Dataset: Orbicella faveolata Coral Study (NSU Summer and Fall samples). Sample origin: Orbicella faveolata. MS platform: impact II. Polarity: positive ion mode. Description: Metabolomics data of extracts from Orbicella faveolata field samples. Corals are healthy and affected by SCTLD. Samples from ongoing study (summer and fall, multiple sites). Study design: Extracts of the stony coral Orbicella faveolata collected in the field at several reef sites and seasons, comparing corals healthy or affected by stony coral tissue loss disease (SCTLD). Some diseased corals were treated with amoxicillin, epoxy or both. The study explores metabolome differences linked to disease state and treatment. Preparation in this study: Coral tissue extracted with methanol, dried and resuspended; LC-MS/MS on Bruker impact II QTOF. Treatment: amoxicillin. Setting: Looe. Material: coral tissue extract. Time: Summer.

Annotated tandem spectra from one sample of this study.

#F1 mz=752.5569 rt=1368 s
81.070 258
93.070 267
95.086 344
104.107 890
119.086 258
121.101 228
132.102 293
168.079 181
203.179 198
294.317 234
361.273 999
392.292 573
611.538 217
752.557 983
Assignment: Main product ions: 392.292 C20H43NO4P+, 361.273 C23H37O3+, 104.107 C5H14NO+, 95.086 C7H11+. Ion C43H79NO7P+, likely [M+H]+ of C43H78NO7P; structure open. Class: Glycerophospholipids. Confidence 0.97.

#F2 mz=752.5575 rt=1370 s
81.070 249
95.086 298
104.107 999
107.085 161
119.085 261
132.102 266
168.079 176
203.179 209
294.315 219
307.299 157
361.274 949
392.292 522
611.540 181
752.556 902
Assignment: Peaks explained: 392.292 C20H43NO4P+, 361.274 C23H37O3+, 132.102 C6H14NO2+, 119.085 C9H11+, 104.107 C5H14NO+, 95.086 C7H11+. Ion C43H79NO7P+, likely [M+H]+ of C43H78NO7P; structure open. Class: Glycerophospholipids. Confidence 0.98.

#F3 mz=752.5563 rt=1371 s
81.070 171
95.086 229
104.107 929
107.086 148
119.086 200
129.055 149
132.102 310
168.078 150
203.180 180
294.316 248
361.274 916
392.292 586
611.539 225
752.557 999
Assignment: Assigned ions: 392.292 C20H43NO4P+, 361.274 C23H37O3+, 132.102 C6H14NO2+, 104.107 C5H14NO+. Ion C43H79NO7P+, likely [M+H]+ of C43H78NO7P; structure open. Class: Glycerophospholipids. Confidence 0.98.

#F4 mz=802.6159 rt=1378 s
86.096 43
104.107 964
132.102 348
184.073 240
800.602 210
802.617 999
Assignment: Fragments: 132.102 C6H14NO2+, 104.107 C5H14NO+, 86.096 C5H12N+. Ion C48H84NO8+, likely [M+H]+ of C48H83NO8; structure open. Class: Glycerolipids. Confidence 0.95.

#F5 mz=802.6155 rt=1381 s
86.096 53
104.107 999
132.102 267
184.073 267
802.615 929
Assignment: Fragment formulas: 132.102 C6H14NO2+, 104.107 C5H14NO+, 86.096 C5H12N+. Ion C48H84NO8+, likely [M+H]+ of C48H83NO8; structure open. Class: Glycerolipids. Confidence 0.92.

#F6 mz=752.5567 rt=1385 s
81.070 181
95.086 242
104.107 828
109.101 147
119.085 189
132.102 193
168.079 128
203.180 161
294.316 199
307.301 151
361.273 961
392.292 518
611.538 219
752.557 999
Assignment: Fragment formulas: 361.273 C23H37O3+, 104.107 C5H14NO+. Ion C43H79NO7P+, likely [M+H]+ of C43H78NO7P; structure open. Class: Glycerophospholipids. Confidence 0.98.

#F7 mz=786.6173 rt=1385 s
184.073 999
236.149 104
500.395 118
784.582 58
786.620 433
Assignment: No annotation.

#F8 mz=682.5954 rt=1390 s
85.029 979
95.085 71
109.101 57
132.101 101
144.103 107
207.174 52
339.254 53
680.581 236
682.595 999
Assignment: Assigned ions: 339.254 C20H35O4+, 207.174 C14H23O+, 109.101 C8H13+, 95.085 C7H11+, 85.029 C4H5O2+. The ion is best explained as C41H80NO6+.

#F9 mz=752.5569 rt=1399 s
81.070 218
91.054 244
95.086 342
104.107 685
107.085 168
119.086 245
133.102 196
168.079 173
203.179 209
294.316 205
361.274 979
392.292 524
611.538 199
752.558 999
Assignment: Fragments: 392.292 C20H43NO4P+, 361.274 C23H37O3+, 104.107 C5H14NO+. Ion formula C43H79NO7P+; adduct and structure open. Class: Glycerophospholipids. Confidence 1.00.

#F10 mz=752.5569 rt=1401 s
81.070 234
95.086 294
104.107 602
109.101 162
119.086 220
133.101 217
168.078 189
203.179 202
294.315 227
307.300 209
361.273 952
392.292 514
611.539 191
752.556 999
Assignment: Peaks explained: 392.292 C20H43NO4P+, 361.273 C23H37O3+, 104.107 C5H14NO+, 95.086 C7H11+. Ion formula C43H79NO7P+; adduct and structure open. Class: Glycerophospholipids. Confidence 1.00.

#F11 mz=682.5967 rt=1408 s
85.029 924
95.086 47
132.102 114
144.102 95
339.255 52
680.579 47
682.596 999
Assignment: Level 4: C41H80NO6+.

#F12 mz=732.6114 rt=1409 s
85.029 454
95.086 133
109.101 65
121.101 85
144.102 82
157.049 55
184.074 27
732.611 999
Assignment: Main product ions: 95.086 C7H11+, 85.029 C4H5O2+. Formula only (level 4): ion C45H82NO6+; adduct uncertain.
